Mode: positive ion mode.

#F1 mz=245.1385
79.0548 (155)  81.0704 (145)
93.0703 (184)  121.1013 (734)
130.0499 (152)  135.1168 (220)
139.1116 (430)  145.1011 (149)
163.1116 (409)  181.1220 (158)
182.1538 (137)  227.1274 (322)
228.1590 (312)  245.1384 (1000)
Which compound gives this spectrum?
Main product ions: 163.1116 C11H15O+, 139.1116 C9H15O+. C12H21O5+; most likely C12H20O5 as [M+H]+. No structure assigned. tR 141 s.
Candidates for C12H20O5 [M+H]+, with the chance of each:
- Pandangolide 1a, CC1CCCCCC(O)C(=O)C(O)CC(=O)O1: 0.04
- 6-[5-(carboxymethyl)oxolan-2-yl]hexanoic acid, O=C(O)CCCCCC1CCC(CC(=O)O)O1: 0.04
- O=C(O)CCCCCCCC1OC(=O)CC1O: 0.03
- other: 0.89

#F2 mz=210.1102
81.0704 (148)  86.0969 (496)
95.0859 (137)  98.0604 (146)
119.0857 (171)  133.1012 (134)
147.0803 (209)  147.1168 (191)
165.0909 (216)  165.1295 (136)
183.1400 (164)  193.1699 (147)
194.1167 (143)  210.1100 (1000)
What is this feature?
C9H17NNaO3+; most likely C9H17NO3 as [M+Na]+. No structure assigned. Another ion of the same compound would help confirm this. tR 131 s.

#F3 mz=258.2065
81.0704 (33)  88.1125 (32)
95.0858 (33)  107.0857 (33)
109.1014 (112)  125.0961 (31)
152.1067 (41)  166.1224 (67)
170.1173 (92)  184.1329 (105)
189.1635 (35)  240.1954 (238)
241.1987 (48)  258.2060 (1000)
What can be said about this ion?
Peaks explained: 240.1954 C14H26NO2+, 184.1329 C10H18NO2+, 109.1014 C8H13+. The ion is C14H28NO3+. tR 144 s.

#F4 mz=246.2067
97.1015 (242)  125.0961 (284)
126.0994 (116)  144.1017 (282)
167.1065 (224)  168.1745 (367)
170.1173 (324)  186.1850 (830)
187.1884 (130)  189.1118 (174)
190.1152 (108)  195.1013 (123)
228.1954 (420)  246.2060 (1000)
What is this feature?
Peaks explained: 228.1954 C13H26NO2+, 186.1850 C11H24NO+, 168.1745 C11H22N+. C13H28NO3+; most likely C13H27NO3 as [M+H]+. No structure assigned. Likely class: Carboxylic acids and derivatives. tR 155 s.

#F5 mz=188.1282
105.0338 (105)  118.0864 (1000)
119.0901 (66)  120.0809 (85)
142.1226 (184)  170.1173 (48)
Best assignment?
Peaks explained: 170.1173 C9H16NO2+, 142.1226 C8H16NO+, 120.0809 C8H10N+, 118.0864 C5H12NO2+. C9H18NO3+; most likely C9H17NO3 as [M+H]+. No structure assigned. Likely class: Carboxylic acids and derivatives. tR 136 s.

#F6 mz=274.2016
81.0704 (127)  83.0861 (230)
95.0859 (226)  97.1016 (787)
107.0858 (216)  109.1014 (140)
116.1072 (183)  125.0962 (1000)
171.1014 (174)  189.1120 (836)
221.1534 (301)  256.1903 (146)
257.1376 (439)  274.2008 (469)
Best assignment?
Main product ions: 189.1120 C9H17O4+, 97.1016 C7H13+. The ion is C14H28NO4+. tR 142 s.

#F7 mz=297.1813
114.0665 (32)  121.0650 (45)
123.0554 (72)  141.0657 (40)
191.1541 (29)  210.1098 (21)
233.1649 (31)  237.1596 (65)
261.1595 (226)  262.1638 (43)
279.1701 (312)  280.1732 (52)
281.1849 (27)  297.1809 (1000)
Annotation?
Assigned ions: 279.1701 C15H23N2O3+, 261.1595 C15H21N2O2+, 237.1596 C13H21N2O2+, 141.0657 C6H9N2O2+, 123.0554 C6H7N2O+, 121.0650 C8H9O+. The ion is C15H25N2O4+. tR 129 s.

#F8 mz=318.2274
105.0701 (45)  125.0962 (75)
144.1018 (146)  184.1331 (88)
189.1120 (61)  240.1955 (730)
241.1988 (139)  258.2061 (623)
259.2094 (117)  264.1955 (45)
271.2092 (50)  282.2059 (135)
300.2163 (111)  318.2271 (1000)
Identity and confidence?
Peaks explained: 282.2059 C16H28NO3+, 258.2061 C14H28NO3+, 240.1955 C14H26NO2+, 144.1018 C7H14NO2+. C16H32NO5+; most likely C16H31NO5 as [M+H]+. No structure assigned. tR 150 s.

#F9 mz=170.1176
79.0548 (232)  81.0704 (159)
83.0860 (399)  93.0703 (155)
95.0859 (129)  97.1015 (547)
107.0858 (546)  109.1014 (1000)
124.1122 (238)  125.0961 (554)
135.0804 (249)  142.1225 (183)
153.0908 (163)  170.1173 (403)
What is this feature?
Main product ions: 109.1014 C8H13+, 97.1015 C7H13+. The ion is C9H16NO2+. tR 132 s.

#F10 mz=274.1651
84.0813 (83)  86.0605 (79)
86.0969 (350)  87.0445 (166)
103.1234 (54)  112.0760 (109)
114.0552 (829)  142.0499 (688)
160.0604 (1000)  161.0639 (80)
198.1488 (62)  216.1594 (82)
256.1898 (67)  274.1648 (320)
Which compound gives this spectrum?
Assigned ions: 160.0604 C6H10NO4+, 142.0499 C6H8NO3+, 114.0552 C5H8NO2+. C13H24NO5+; most likely C13H23NO5 as [M+H]+. No structure assigned. Likely class: Carboxylic acids and derivatives. tR 124 s.
Candidates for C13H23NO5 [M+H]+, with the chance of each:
- CCCCCC(=O)CC(NCCCC(=O)O)C(=O)O (in silico): 0.21
- other: 0.79

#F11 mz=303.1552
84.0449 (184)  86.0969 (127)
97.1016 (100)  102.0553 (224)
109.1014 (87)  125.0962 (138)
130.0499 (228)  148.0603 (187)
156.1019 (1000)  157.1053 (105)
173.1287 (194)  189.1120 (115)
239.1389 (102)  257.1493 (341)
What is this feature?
Peaks explained: 257.1493 C12H21N2O4+, 173.1287 C8H17N2O2+, 156.1019 C8H14NO2+, 148.0603 C5H10NO4+, 130.0499 C5H8NO3+, 102.0553 C4H8NO2+. C13H23N2O6+; most likely C13H22N2O6 as [M+H]+. No structure assigned. Likely class: Carboxylic acids and derivatives. tR 142 s.

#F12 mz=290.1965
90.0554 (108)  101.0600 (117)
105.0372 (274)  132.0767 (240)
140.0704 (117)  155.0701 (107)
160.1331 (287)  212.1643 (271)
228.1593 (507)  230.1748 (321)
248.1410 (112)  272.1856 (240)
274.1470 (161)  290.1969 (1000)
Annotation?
Fragments: 272.1856 C14H26NO4+, 230.1748 C12H24NO3+, 228.1593 C12H22NO3+, 212.1643 C12H22NO2+, 160.1331 C8H18NO2+, 101.0600 C5H9O2+. C14H28NO5+; most likely C14H27NO5 as [M+H]+. No structure assigned. tR 135 s.

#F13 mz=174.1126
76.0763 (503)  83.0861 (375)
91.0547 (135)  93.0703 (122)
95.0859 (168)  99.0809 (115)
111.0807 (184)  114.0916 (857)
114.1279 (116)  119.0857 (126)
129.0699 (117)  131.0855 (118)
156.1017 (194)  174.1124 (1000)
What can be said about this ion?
Fragments: 156.1017 C8H14NO2+, 114.0916 C6H12NO+, 83.0861 C6H11+, 76.0763 C3H10NO+. The ion is C8H16NO3+. tR 142 s.

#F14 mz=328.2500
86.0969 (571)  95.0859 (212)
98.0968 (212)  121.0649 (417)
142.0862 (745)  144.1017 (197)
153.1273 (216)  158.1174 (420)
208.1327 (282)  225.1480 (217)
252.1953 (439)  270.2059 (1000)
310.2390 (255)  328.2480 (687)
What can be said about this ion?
Peaks explained: 270.2059 C15H28NO3+, 142.0862 C7H12NO2+, 86.0969 C5H12N+. The ion is C18H34NO4+. tR 148 s.

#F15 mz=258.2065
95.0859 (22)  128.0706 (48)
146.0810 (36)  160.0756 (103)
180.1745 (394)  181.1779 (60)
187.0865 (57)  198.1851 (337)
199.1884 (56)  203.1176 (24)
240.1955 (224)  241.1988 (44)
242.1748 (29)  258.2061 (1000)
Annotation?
Assigned ions: 240.1955 C14H26NO2+, 198.1851 C12H24NO+, 180.1745 C12H22N+. C14H28NO3+; most likely C14H27NO3 as [M+H]+. No structure assigned. Likely class: Carboxylic acids and derivatives. tR 132 s.

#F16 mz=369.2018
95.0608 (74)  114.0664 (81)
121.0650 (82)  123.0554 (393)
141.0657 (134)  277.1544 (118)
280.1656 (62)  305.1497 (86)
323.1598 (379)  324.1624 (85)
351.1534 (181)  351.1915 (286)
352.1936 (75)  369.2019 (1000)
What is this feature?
C18H29N2O6+ fits the precursor and fragments; [M+H]+ of C18H28N2O6. Structure not assigned. tR 132 s.

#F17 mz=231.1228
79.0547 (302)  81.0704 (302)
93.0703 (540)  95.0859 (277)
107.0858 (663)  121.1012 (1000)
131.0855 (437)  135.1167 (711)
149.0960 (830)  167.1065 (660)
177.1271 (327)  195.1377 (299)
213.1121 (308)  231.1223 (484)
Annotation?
Fragment formulas: 149.0960 C10H13O+, 107.0858 C8H11+. C11H19O5+; most likely C11H18O5 as [M+H]+. No structure assigned. tR 143 s.

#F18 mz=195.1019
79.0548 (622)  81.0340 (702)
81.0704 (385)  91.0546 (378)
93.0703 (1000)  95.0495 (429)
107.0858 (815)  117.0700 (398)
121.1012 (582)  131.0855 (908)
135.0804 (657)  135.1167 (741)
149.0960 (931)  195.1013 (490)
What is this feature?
The ion is C11H15O3+. tR 145 s.

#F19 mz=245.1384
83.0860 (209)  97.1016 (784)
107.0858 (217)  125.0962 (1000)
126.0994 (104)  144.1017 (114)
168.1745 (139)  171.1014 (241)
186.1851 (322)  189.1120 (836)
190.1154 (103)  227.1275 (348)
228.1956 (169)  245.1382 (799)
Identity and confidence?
The ion is C12H21O5+. tR 156 s.

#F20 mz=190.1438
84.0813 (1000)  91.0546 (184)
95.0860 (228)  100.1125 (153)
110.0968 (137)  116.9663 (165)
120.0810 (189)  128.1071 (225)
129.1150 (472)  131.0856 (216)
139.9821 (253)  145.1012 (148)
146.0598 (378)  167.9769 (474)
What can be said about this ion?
Fragments: 128.1071 C7H14NO+, 95.0860 C7H11+, 84.0813 C5H10N+. The ion is C9H20NO3+. tR 125 s.

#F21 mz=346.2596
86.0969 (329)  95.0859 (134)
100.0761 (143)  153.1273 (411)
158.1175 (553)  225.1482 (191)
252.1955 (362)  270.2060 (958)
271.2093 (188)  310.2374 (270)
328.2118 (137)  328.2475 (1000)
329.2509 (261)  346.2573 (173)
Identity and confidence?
Fragments: 328.2475 C18H34NO4+, 270.2060 C15H28NO3+, 158.1175 C8H16NO2+, 153.1273 C10H17O+. C18H36NO5+; most likely C18H35NO5 as [M+H]+. No structure assigned. tR 138 s.
Candidates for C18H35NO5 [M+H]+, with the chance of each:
- CC1CCCC(C)(O)CCCN(C)C(C)C(O)C(C)(O)COC1=O: 0.06
- CC1CNC(C)C(O)C(C)(O)COC(=O)C(C)CCCC(C)(O)C1: 0.03
- CCC1OC(=O)C(C)CCCC(C)(O)CCCNC(C)C(O)C1O: 0.03
- other: 0.88

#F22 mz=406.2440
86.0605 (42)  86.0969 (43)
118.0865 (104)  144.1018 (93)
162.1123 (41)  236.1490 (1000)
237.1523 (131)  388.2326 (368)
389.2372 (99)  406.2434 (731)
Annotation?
Main product ions: 388.2326 C19H34NO7+, 236.1490 C10H22NO5+, 118.0865 C5H12NO2+. C19H36NO8+; most likely C19H35NO8 as [M+H]+. No structure assigned. Likely class: Fatty Acyls. tR 141 s.

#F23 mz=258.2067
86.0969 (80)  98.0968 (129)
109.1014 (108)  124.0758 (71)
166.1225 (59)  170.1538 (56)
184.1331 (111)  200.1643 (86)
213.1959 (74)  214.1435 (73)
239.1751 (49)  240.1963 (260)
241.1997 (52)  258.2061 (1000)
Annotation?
Peaks explained: 240.1963 C14H26NO2+, 184.1331 C10H18NO2+, 98.0968 C6H12N+. The ion is C14H28NO3+. tR 150 s.

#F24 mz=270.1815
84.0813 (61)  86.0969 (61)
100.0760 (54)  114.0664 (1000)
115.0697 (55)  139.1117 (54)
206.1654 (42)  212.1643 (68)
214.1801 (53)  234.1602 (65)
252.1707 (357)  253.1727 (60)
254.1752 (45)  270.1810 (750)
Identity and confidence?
Main product ions: 252.1707 C13H22N3O2+, 234.1602 C13H20N3O+, 212.1643 C12H22NO2+, 114.0664 C4H8N3O+, 86.0969 C5H12N+, 84.0813 C5H10N+. C13H24N3O3+; most likely C13H23N3O3 as [M+H]+. No structure assigned. tR 145 s.

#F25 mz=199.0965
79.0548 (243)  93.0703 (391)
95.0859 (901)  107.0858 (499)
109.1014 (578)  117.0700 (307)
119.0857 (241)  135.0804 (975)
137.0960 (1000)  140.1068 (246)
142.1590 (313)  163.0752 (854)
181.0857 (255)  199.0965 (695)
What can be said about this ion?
Main product ions: 163.0752 C10H11O2+, 137.0960 C9H13O+, 135.0804 C9H11O+, 95.0859 C7H11+. C10H15O4+; most likely C10H14O4 as [M+H]+. No structure assigned. tR 145 s.

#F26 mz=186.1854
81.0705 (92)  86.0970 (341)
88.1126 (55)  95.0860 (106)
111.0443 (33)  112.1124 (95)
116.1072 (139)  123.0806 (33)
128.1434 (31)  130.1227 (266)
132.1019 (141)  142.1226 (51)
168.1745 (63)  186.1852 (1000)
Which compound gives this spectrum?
Peaks explained: 130.1227 C7H16NO+, 116.1072 C6H14NO+, 95.0860 C7H11+, 86.0970 C5H12N+. The ion is C11H24NO+. tR 149 s.

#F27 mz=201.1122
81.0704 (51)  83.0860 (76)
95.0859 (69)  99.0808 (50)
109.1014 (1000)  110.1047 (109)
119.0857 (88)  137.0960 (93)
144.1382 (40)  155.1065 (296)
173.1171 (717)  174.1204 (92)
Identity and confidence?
Main product ions: 173.1171 C9H17O3+, 155.1065 C9H15O2+, 109.1014 C8H13+. The ion is C10H17O4+. tR 150 s.

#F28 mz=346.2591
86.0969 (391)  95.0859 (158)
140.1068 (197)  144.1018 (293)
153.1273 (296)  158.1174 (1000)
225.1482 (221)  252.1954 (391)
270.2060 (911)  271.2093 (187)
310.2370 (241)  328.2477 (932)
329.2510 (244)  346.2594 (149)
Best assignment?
Assigned ions: 328.2477 C18H34NO4+, 270.2060 C15H28NO3+, 158.1174 C8H16NO2+, 86.0969 C5H12N+. C18H36NO5+; most likely C18H35NO5 as [M+H]+. No structure assigned. tR 144 s.
Candidates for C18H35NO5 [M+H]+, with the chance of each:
- CC1CCCC(C)(O)CCCN(C)C(C)C(O)C(C)(O)COC1=O: 0.06
- CC1CNC(C)C(O)C(C)(O)COC(=O)C(C)CCCC(C)(O)C1: 0.03
- CCC1OC(=O)C(C)CCCC(C)(O)CCCNC(C)C(O)C1O: 0.03
- other: 0.88

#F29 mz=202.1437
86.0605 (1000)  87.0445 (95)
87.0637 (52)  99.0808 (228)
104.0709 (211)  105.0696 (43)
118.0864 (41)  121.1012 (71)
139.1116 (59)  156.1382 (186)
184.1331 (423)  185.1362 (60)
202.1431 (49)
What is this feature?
Assigned ions: 184.1331 C10H18NO2+, 86.0605 C4H8NO+. The ion is C10H20NO3+. Likely class: Carboxylic acids and derivatives. tR 156 s.

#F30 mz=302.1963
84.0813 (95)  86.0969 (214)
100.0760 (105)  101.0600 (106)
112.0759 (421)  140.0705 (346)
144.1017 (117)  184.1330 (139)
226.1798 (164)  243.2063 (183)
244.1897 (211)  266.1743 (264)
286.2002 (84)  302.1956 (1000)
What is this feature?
The ion is C15H28NO5+. tR 128 s.

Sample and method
Study organism: Homo sapiens
MS platform: Q Exactive
Preparation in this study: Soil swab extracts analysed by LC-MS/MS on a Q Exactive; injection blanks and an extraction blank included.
Treatment: corpse decomposition
Setting: pine forest
Health: post rupture
Material: soil beneath corpse left hip
Time: 18 days since placement
Dataset: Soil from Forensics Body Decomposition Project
